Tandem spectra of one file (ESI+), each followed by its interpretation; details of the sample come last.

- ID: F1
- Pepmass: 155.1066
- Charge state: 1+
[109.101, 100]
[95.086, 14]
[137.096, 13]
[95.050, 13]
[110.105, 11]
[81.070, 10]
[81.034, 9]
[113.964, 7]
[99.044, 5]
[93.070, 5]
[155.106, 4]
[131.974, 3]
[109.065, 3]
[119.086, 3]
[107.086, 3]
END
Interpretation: The ion is C9H15O2+. Confidence 1.00. Retention time: 244 s.
Assigned peaks: 155.106: precursor; 137.096: C9H13O+ (H2O lost); 109.101: C8H13+ (CH2O2 lost); 99.044: C5H7O2+ (C4H8 lost); 95.086: C7H11+ (C2H4O2 lost); 95.050: C6H7O+ (C3H8O lost); 93.070: C7H9+ (C2H6O2 lost); 81.070: C6H9+ (C3H6O2 lost); 81.034: C5H5O+ (C4H10O lost)

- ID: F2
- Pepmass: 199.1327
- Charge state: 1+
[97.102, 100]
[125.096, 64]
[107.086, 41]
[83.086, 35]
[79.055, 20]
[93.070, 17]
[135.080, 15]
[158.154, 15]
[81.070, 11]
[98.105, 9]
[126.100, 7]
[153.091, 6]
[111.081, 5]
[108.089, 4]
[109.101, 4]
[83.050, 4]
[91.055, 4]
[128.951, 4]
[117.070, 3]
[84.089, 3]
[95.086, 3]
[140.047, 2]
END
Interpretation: The ion is C11H19O3+. Confidence 1.00. Retention time: 241 s.
Assigned peaks: 153.091: C9H13O2+ (C2H6O lost); 111.081: C7H11O+ (C4H8O2 lost); 107.086: C8H11+ (C3H8O3 lost); 97.102: C7H13+ (C4H6O3 lost); 93.070: C7H9+ (C4H10O3 lost); 83.086: C6H11+ (C5H8O3 lost); 81.070: C6H9+ (C5H10O3 lost); 79.055: C6H7+ (C5H12O3 lost)
Chance of each structure for C11H20O4 [M+H-H2O]+: 28% azelaic acid monoethyl ester, CCOC(=O)CCCCCCCC(=O)O; 72% none of these

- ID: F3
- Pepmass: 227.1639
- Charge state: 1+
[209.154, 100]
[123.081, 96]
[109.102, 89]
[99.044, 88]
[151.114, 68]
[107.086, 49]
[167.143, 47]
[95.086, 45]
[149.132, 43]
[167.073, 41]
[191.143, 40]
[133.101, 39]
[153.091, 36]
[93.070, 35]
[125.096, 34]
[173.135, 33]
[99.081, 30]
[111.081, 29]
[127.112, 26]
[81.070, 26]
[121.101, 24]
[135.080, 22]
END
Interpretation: Likely formula C13H22O3 ([M+H]+, ion C13H23O3+). Confidence 0.91. Retention time: 232 s.
Assigned peaks: 209.154: C13H21O2+ (H2O lost); 191.143: C13H19O+ (2 H2O lost); 167.143: C11H19O+ (C2H4O2 lost); 153.091: C9H13O2+ (C4H10O lost); 149.132: C11H17+ (C2H6O3 lost); 133.101: C10H13+ (C3H10O3 lost); 127.112: C8H15O+ (C5H8O2 lost); 121.101: C9H13+ (C4H10O3 lost); 111.081: C7H11O+ (C6H12O2 lost); 109.102: C8H13+ (C5H10O3 lost); 107.086: C8H11+ (C5H12O3 lost); 99.081: C6H11O+ (C7H12O2 lost); 99.044: C5H7O2+ (C8H16O lost); 95.086: C7H11+ (C6H12O3 lost); 93.070: C7H9+ (C6H14O3 lost); 81.070: C6H9+ (C7H14O3 lost)
Chance of each structure for C13H22O3 [M+H]+: 17% 6,6-dimethyl-2,5,10-undecanetrione, CC(=O)CCCC(C)(C)C(=O)CCC(C)=O; 83% none of these

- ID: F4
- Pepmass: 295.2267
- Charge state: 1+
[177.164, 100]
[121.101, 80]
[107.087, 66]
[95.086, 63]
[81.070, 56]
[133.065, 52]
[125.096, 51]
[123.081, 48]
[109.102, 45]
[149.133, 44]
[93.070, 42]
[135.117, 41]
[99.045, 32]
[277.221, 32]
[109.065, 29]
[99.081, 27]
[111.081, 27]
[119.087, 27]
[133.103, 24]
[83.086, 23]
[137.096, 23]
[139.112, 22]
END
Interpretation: Likely formula C18H30O3 ([M+H]+, ion C18H31O3+). Confidence 0.94. Retention time: 269 s.
Assigned peaks: 177.164: C13H21+ (C5H10O3 lost); 149.133: C11H17+ (C7H14O3 lost); 139.112: C9H15O+ (C9H16O2 lost); 137.096: C9H13O+ (C9H18O2 lost); 135.117: C10H15+ (C8H16O3 lost); 133.065: C9H9O+ (C9H22O2 lost); 121.101: C9H13+ (C9H18O3 lost); 111.081: C7H11O+ (C11H20O2 lost); 109.102: C8H13+ (C10H18O3 lost); 109.065: C7H9O+ (C11H22O2 lost); 99.081: C6H11O+ (C12H20O2 lost); 99.045: C5H7O2+ (C13H24O lost); 95.086: C7H11+; 93.070: C7H9+; 83.086: C6H11+; 81.070: C6H9+

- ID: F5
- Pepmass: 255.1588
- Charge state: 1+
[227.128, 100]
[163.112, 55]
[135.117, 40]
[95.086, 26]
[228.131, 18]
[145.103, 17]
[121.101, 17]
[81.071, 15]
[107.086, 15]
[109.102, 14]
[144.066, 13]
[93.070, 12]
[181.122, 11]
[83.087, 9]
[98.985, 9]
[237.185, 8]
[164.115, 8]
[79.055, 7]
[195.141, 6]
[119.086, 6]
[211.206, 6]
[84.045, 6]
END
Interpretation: Likely formula C14H22O4 ([M+H]+, ion C14H23O4+). Confidence 0.98. Retention time: 282 s.
Assigned peaks: 227.128: C12H19O4+ (C2H4 lost); 181.122: C11H17O2+ (C3H6O2 lost); 163.112: C11H15O+ (C3H8O3 lost); 135.117: C10H15+ (C4H8O4 lost); 121.101: C9H13+ (C5H10O4 lost); 119.086: C9H11+ (C5H12O4 lost); 109.102: C8H13+ (C6H10O4 lost); 107.086: C8H11+ (C6H12O4 lost); 95.086: C7H11+ (C7H12O4 lost); 93.070: C7H9+ (C7H14O4 lost); 81.071: C6H9+ (C8H14O4 lost); 79.055: C6H7+ (C8H16O4 lost)

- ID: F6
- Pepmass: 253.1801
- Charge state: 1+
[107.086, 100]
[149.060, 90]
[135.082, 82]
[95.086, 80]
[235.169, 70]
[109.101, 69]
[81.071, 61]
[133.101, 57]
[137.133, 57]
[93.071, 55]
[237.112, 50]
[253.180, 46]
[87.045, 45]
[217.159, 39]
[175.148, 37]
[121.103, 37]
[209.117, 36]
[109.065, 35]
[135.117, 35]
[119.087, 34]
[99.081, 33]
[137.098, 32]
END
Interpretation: Likely formula C15H24O3 ([M+H]+, ion C15H25O3+). Confidence 0.94. Retention time: 237 s.
Assigned peaks: 253.180: precursor; 235.169: C15H23O2+ (H2O lost); 217.159: C15H21O+ (2 H2O lost); 209.117: C12H17O3+ (C3H8 lost); 175.148: C13H19+ (C2H6O3 lost); 137.133: C10H17+ (C5H8O3 lost); 135.117: C10H15+ (C5H10O3 lost); 133.101: C10H13+ (C5H12O3 lost); 109.101: C8H13+ (C7H12O3 lost); 109.065: C7H9O+ (C8H16O2 lost); 107.086: C8H11+ (C7H14O3 lost); 99.081: C6H11O+ (C9H14O2 lost); 95.086: C7H11+ (C8H14O3 lost); 87.045: C4H7O2+ (C11H18O lost); 81.071: C6H9+ (C9H16O3 lost)

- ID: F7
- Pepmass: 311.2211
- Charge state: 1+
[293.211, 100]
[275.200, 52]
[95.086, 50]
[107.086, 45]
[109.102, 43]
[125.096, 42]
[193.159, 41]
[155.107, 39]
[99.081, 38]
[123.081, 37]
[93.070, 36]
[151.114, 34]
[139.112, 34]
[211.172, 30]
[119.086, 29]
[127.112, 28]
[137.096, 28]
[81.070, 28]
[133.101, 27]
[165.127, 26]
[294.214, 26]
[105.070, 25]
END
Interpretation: The ion is C18H31O4+. Confidence 1.00. Retention time: 248 s.
Assigned peaks: 293.211: C18H29O3+ (H2O lost); 275.200: C18H27O2+ (2 H2O lost); 193.159: C13H21O+ (C5H10O3 lost); 165.127: C11H17O+ (C7H14O3 lost); 155.107: C9H15O2+ (C9H16O2 lost); 139.112: C9H15O+ (C9H16O3 lost); 137.096: C9H13O+ (C9H18O3 lost); 133.101: C10H13+ (C8H18O4 lost); 127.112: C8H15O+ (C10H16O3 lost); 119.086: C9H11+ (C9H20O4 lost); 109.102: C8H13+; 107.086: C8H11+; 105.070: C8H9+; 99.081: C6H11O+; 95.086: C7H11+; 93.070: C7H9+; 81.070: C6H9+

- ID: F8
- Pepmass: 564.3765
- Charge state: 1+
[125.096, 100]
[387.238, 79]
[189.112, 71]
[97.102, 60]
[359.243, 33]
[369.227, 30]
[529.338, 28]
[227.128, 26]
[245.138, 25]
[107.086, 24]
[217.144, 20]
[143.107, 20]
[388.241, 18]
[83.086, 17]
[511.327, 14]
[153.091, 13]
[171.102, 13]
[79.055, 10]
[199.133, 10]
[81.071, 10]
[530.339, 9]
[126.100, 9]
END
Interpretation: Likely formula C28H50O10 ([M+NH4]+, ion C28H54NO10+). Confidence 0.96. Retention time: 283 s.
Assigned peaks: 529.338: C28H49O9+ (H2O + NH3 lost); 511.327: C28H47O8+ (2 H2O + NH3 lost); 387.238: C20H35O7+ (C8H19NO3 lost); 359.243: C19H35O6+; 245.138: C12H21O5+; 227.128: C12H19O4+; 217.144: C11H21O4+; 199.133: C11H19O3+; 189.112: C9H17O4+; 171.102: C9H15O3+; 153.091: C9H13O2+; 143.107: C8H15O2+; 107.086: C8H11+; 97.102: C7H13+; 83.086: C6H11+; 81.071: C6H9+; 79.055: C6H7+

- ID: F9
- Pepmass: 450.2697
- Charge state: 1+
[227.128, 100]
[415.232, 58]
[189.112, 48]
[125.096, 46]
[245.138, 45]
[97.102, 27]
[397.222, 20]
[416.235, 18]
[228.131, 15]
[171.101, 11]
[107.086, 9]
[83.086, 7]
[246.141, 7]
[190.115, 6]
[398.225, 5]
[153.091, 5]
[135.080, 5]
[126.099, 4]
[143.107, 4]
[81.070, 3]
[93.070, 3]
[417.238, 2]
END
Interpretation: Ion formula probably C21H40NO9+. Retention time: 243 s.
Assigned peaks: 415.232: C21H35O8+ (H2O + NH3 lost); 397.222: C21H33O7+ (2 H2O + NH3 lost); 245.138: C12H21O5+; 227.128: C12H19O4+; 189.112: C9H17O4+; 171.101: C9H15O3+; 153.091: C9H13O2+; 107.086: C8H11+; 97.102: C7H13+; 83.086: C6H11+

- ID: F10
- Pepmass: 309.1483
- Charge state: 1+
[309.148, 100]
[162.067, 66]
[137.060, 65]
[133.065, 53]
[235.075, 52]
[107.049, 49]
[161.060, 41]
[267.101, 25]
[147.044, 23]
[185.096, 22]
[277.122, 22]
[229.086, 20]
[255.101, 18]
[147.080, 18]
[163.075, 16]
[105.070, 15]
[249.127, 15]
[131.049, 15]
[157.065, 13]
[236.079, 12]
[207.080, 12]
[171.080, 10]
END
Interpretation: The ion is C20H21O3+. Confidence 0.98. Retention time: 272 s.
Assigned peaks: 309.148: precursor; 277.122: C19H17O2+ (CH4O lost); 267.101: C17H15O3+ (C3H6 lost); 255.101: C16H15O3+ (C4H6 lost); 249.127: C18H17O+ (C2H4O2 lost); 235.075: C16H11O2+ (C4H10O lost); 229.086: C14H13O3+ (C6H8 lost); 207.080: C15H11O+ (C5H10O2 lost); 185.096: C13H13O+ (C7H8O2 lost); 171.080: C12H11O+ (C8H10O2 lost); 163.075: C10H11O2+ (C10H10O lost); 162.067: C10H10O2+•; 161.060: C10H9O2+ (C10H12O lost); 157.065: C11H9O+ (C9H12O2 lost); 147.080: C10H11O+ (C10H10O2 lost); 147.044: C9H7O2+ (C11H14O lost); 137.060: C8H9O2+ (C12H12O lost); 133.065: C9H9O+ (C11H12O2 lost); 131.049: C9H7O+ (C11H14O2 lost); 107.049: C7H7O+; 105.070: C8H9+

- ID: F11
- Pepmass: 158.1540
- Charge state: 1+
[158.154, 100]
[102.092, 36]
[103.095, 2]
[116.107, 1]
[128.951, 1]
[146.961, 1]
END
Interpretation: Likely formula C9H19NO ([M+H]+, ion C9H20NO+). Confidence 0.99. Retention time: 243 s.
Assigned peaks: 158.154: precursor; 102.092: C5H12NO+ (C4H8 lost)
Chance of each structure for C9H19NO [M+H]+: 6% N-(2-methylpropyl)pentanamide, CCCCC(=O)NCC(C)C; 3% N,N-dibutylformamide, CCCCN(C=O)CCCC; 3% 3-methyl-N-(2-methylpropyl)butanamide, CC(C)CNC(=O)CC(C)C; 88% none of these

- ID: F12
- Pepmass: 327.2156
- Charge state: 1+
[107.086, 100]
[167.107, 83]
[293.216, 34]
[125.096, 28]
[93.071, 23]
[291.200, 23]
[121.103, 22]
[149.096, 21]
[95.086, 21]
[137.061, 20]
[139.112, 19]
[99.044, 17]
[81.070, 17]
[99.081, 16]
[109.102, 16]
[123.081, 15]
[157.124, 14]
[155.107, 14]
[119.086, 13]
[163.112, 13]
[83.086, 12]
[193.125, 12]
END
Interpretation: Likely formula C18H30O5 ([M+H]+, ion C18H31O5+). Confidence 0.94. Retention time: 249 s.
Assigned peaks: 167.107: C10H15O2+ (C8H16O3 lost); 163.112: C11H15O+ (C7H16O4 lost); 155.107: C9H15O2+ (C9H16O3 lost); 149.096: C10H13O+ (C8H18O4 lost); 139.112: C9H15O+ (C9H16O4 lost); 119.086: C9H11+; 109.102: C8H13+; 107.086: C8H11+; 99.081: C6H11O+; 99.044: C5H7O2+; 95.086: C7H11+; 83.086: C6H11+; 81.070: C6H9+

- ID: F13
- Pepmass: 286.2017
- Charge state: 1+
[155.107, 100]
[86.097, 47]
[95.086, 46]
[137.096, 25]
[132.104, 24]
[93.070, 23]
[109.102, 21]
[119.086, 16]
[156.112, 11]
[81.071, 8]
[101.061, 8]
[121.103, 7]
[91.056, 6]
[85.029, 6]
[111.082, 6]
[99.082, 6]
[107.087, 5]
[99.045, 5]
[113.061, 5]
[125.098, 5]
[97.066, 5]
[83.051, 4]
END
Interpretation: The ion is C15H28NO4+. Class: Carboxylic acids and derivatives. Confidence 1.00. Retention time: 249 s.
Assigned peaks: 155.107: C9H15O2+ (C6H13NO2 lost); 137.096: C9H13O+ (C6H15NO3 lost); 119.086: C9H11+ (C6H17NO4 lost); 109.102: C8H13+ (C7H15NO4 lost); 95.086: C7H11+ (C8H17NO4 lost); 93.070: C7H9+ (C8H19NO4 lost); 86.097: C5H12N+; 85.029: C4H5O2+; 81.071: C6H9+

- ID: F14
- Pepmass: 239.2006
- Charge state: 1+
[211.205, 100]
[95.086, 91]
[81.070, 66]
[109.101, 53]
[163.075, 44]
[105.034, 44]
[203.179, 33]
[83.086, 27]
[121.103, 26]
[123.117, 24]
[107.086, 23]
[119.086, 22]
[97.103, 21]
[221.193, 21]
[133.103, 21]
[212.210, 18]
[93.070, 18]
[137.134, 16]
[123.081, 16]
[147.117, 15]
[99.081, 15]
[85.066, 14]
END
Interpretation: The ion is C15H27O2+. Confidence 1.00. Retention time: 277 s.
Assigned peaks: 211.205: C14H27O+ (CO lost); 203.179: C15H23+ (2 H2O lost); 123.117: C9H15+ (C6H12O2 lost); 119.086: C9H11+ (C6H16O2 lost); 109.101: C8H13+ (C7H14O2 lost); 107.086: C8H11+ (C7H16O2 lost); 99.081: C6H11O+ (C9H16O lost); 95.086: C7H11+ (C8H16O2 lost); 93.070: C7H9+ (C8H18O2 lost); 83.086: C6H11+ (C9H16O2 lost); 81.070: C6H9+ (C9H18O2 lost)

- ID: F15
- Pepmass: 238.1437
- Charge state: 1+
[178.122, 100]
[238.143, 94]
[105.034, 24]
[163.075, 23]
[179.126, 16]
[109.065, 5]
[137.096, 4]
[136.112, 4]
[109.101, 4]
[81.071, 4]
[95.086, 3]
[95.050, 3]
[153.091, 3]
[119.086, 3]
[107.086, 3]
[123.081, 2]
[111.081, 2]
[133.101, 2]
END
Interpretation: The ion is C13H20NO3+. Confidence 1.00. Retention time: 245 s.
Assigned peaks: 238.143: precursor; 178.122: C11H16NO+ (C2H4O2 lost); 163.075: C10H11O2+ (C3H9NO lost); 137.096: C9H13O+ (C4H7NO2 lost); 136.112: C9H14N+ (C4H6O3 lost); 109.065: C7H9O+ (C6H11NO2 lost); 105.034: C7H5O+ (C6H15NO2 lost)

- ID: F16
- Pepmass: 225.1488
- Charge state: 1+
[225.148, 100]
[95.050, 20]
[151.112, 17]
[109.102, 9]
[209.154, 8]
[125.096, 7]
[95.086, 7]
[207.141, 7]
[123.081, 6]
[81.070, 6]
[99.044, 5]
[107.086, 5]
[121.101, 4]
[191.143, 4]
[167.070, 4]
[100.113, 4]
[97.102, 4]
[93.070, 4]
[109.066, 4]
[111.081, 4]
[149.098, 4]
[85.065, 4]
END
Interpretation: The ion is C13H21O3+. Confidence 1.00. Retention time: 253 s.
Assigned peaks: 225.148: precursor; 167.070: C9H11O3+ (C4H10 lost); 151.112: C10H15O+ (C3H6O2 lost); 121.101: C9H13+ (C4H8O3 lost); 111.081: C7H11O+ (C6H10O2 lost); 109.102: C8H13+ (C5H8O3 lost); 107.086: C8H11+ (C5H10O3 lost); 99.044: C5H7O2+ (C8H14O lost); 97.102: C7H13+ (C6H8O3 lost); 95.086: C7H11+ (C6H10O3 lost); 95.050: C6H7O+ (C7H14O2 lost); 93.070: C7H9+ (C6H12O3 lost); 85.065: C5H9O+ (C8H12O2 lost); 81.070: C6H9+ (C7H12O3 lost)

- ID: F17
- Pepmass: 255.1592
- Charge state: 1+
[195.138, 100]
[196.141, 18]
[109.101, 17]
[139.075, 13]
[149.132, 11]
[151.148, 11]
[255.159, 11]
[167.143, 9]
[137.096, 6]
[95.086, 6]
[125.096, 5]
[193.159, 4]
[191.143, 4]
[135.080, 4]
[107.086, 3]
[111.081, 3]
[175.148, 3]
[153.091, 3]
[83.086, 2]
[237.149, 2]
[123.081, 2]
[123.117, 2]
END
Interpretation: The ion is C14H23O4+. Confidence 0.99. Retention time: 252 s.
Assigned peaks: 255.159: precursor; 195.138: C12H19O2+ (C2H4O2 lost); 193.159: C13H21O+ (CH2O3 lost); 191.143: C13H19O+ (CH2O2 + H2O lost); 167.143: C11H19O+ (C3H4O3 lost); 151.148: C11H19+ (C3H4O4 lost); 149.132: C11H17+ (C3H6O4 lost); 139.075: C8H11O2+ (C6H12O2 lost); 137.096: C9H13O+ (C5H10O3 lost); 109.101: C8H13+ (C6H10O4 lost); 95.086: C7H11+ (C7H12O4 lost)

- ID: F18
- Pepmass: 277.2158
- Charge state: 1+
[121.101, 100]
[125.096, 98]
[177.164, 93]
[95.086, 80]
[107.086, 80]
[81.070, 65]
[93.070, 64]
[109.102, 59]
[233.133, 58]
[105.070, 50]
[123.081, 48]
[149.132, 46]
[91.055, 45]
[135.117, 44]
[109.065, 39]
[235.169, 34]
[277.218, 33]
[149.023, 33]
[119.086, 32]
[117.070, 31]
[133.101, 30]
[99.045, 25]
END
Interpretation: The ion is C18H29O2+. Confidence 1.00. Retention time: 270 s.
Assigned peaks: 277.218: precursor; 235.169: C15H23O2+ (C3H6 lost); 177.164: C13H21+ (C5H8O2 lost); 149.132: C11H17+ (C7H12O2 lost); 135.117: C10H15+ (C8H14O2 lost); 133.101: C10H13+ (C8H16O2 lost); 121.101: C9H13+ (C9H16O2 lost); 119.086: C9H11+ (C9H18O2 lost); 117.070: C9H9+ (C9H20O2 lost); 109.102: C8H13+ (C10H16O2 lost); 109.065: C7H9O+ (C11H20O lost); 107.086: C8H11+ (C10H18O2 lost); 105.070: C8H9+ (C10H20O2 lost); 99.045: C5H7O2+ (C13H22 lost); 95.086: C7H11+ (C11H18O2 lost); 93.070: C7H9+ (C11H20O2 lost); 91.055: C7H7+ (C11H22O2 lost); 81.070: C6H9+ (C12H20O2 lost)

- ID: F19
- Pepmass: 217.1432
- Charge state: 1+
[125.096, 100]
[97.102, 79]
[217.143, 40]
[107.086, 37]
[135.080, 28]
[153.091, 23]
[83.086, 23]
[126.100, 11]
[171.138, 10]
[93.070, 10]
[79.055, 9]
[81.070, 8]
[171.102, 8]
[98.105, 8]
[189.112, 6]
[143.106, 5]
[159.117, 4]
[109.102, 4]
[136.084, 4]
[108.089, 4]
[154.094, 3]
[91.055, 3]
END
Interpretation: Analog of Azelaic acid (O=C(O)CCCCCCCC(=O)O); mass difference +28.0313, +C2H4. 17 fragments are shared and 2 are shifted. That gives C11H20O4 ([M+H]+). Likely change: C2H4 more (chain two carbons longer, or two methyls). The formula is firmer than the structure. Retention time: 240 s.
Assigned peaks: 217.143: precursor; 189.112: C9H17O4+ (C2H4 lost); 171.138: C10H19O2+ (CH2O2 lost); 171.102: C9H15O3+ (C2H6O lost); 153.091: C9H13O2+ (C2H8O2 lost); 143.106: C8H15O2+ (C3H6O2 lost); 109.102: C8H13+ (C3H8O4 lost); 107.086: C8H11+ (C3H10O4 lost); 97.102: C7H13+ (C4H8O4 lost); 93.070: C7H9+ (C4H12O4 lost); 91.055: C7H7+ (C4H14O4 lost); 83.086: C6H11+ (C5H10O4 lost); 81.070: C6H9+ (C5H12O4 lost); 79.055: C6H7+ (C5H14O4 lost)

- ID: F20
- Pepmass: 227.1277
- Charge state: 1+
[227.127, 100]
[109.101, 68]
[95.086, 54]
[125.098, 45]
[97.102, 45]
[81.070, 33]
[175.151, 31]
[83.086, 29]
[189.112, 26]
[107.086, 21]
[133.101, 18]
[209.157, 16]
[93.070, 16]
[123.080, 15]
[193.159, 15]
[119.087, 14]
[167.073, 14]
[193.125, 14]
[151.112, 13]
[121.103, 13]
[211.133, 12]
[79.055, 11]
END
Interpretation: The ion is C12H19O4+. May be an in-source fragment. Confidence 0.99. Retention time: 244 s.
Assigned peaks: 227.127: precursor; 189.112: C9H17O4+ (C3H2 lost); 151.112: C10H15O+ (C2H4O3 lost); 133.101: C10H13+ (C2H6O4 lost); 109.101: C8H13+ (C4H6O4 lost); 107.086: C8H11+ (C4H8O4 lost); 97.102: C7H13+ (C5H6O4 lost); 95.086: C7H11+ (C5H8O4 lost); 93.070: C7H9+ (C5H10O4 lost); 83.086: C6H11+ (C6H8O4 lost); 81.070: C6H9+ (C6H10O4 lost); 79.055: C6H7+ (C6H12O4 lost)

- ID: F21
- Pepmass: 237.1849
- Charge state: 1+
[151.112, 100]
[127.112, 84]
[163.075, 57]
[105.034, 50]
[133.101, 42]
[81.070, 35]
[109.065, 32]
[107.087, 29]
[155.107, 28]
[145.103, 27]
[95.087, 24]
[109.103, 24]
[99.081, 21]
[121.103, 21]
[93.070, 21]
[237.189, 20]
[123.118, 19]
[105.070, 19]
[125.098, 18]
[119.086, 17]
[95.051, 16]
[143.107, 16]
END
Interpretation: Likely formula C15H24O2 ([M+H]+, ion C15H25O2+). Confidence 0.91. Retention time: 261 s.
Assigned peaks: 155.107: C9H15O2+ (C6H10 lost); 151.112: C10H15O+ (C5H10O lost); 143.107: C8H15O2+ (C7H10 lost); 133.101: C10H13+ (C5H12O2 lost); 127.112: C8H15O+ (C7H10O lost); 119.086: C9H11+ (C6H14O2 lost); 109.065: C7H9O+ (C8H16O lost); 105.070: C8H9+ (C7H16O2 lost); 105.034: C7H5O+ (C8H20O lost); 99.081: C6H11O+ (C9H14O lost); 93.070: C7H9+ (C8H16O2 lost); 81.070: C6H9+ (C9H16O2 lost)

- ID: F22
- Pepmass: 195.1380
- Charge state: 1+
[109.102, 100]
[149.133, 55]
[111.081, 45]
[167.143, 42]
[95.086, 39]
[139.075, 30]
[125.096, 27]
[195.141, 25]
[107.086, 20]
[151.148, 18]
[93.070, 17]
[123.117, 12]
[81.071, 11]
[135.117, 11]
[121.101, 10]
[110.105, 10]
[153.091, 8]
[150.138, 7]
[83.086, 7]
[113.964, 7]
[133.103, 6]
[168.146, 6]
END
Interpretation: Likely formula C12H18O2 ([M+H]+, ion C12H19O2+). Confidence 0.88. Retention time: 280 s.
Assigned peaks: 167.143: C11H19O+ (CO lost); 153.091: C9H13O2+ (C3H6 lost); 151.148: C11H19+ (CO2 lost); 149.133: C11H17+ (CH2O2 lost); 139.075: C8H11O2+ (C4H8 lost); 135.117: C10H15+ (C2H4O2 lost); 123.117: C9H15+ (C3H4O2 lost); 121.101: C9H13+ (C3H6O2 lost); 111.081: C7H11O+ (C5H8O lost); 109.102: C8H13+ (C4H6O2 lost); 107.086: C8H11+ (C4H8O2 lost); 95.086: C7H11+ (C5H8O2 lost); 93.070: C7H9+ (C5H10O2 lost); 83.086: C6H11+ (C6H8O2 lost); 81.071: C6H9+ (C6H10O2 lost)

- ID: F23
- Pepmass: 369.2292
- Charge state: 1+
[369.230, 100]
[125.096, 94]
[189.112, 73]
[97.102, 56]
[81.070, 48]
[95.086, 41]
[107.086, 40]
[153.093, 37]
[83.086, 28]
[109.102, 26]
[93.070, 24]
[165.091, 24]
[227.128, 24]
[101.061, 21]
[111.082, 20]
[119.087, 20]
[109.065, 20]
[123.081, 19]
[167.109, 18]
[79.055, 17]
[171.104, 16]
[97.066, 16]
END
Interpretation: The ion is C20H33O6+. Confidence 1.00. Retention time: 230 s.
Assigned peaks: 369.230: precursor; 227.128: C12H19O4+ (C8H14O2 lost); 189.112: C9H17O4+ (C11H16O2 lost); 165.091: C10H13O2+; 109.102: C8H13+; 109.065: C7H9O+; 107.086: C8H11+; 97.102: C7H13+; 95.086: C7H11+; 93.070: C7H9+; 83.086: C6H11+; 81.070: C6H9+; 79.055: C6H7+

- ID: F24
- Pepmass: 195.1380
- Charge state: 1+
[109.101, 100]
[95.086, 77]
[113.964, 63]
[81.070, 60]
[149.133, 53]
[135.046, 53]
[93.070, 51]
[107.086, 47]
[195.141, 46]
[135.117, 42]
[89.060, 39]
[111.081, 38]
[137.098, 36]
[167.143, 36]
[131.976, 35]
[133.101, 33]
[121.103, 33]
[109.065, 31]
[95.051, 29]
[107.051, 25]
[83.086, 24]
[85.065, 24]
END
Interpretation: The ion is C12H19O2+. Confidence 1.00. Retention time: 255 s.
Assigned peaks: 167.143: C11H19O+ (CO lost); 149.133: C11H17+ (CH2O2 lost); 135.117: C10H15+ (C2H4O2 lost); 133.101: C10H13+ (C2H6O2 lost); 111.081: C7H11O+ (C5H8O lost); 109.101: C8H13+ (C4H6O2 lost); 109.065: C7H9O+ (C5H10O lost); 107.086: C8H11+ (C4H8O2 lost); 95.086: C7H11+ (C5H8O2 lost); 93.070: C7H9+ (C5H10O2 lost); 85.065: C5H9O+ (C7H10O lost); 83.086: C6H11+ (C6H8O2 lost); 81.070: C6H9+ (C6H10O2 lost)

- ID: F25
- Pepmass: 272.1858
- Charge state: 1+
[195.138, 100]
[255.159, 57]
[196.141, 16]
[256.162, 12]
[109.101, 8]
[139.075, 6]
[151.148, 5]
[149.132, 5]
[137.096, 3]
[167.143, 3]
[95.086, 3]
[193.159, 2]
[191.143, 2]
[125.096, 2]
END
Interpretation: The ion is C14H26NO4+. Confidence 1.00. Retention time: 254 s.
Assigned peaks: 255.159: C14H23O4+ (NH3 lost); 195.138: C12H19O2+ (C2H7NO2 lost); 151.148: C11H19+ (C3H7NO4 lost); 149.132: C11H17+ (C3H9NO4 lost); 139.075: C8H11O2+ (C6H15NO2 lost); 109.101: C8H13+ (C6H13NO4 lost)

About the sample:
Organism: Homo sapiens
Acquired on: Q Exactive
Preparation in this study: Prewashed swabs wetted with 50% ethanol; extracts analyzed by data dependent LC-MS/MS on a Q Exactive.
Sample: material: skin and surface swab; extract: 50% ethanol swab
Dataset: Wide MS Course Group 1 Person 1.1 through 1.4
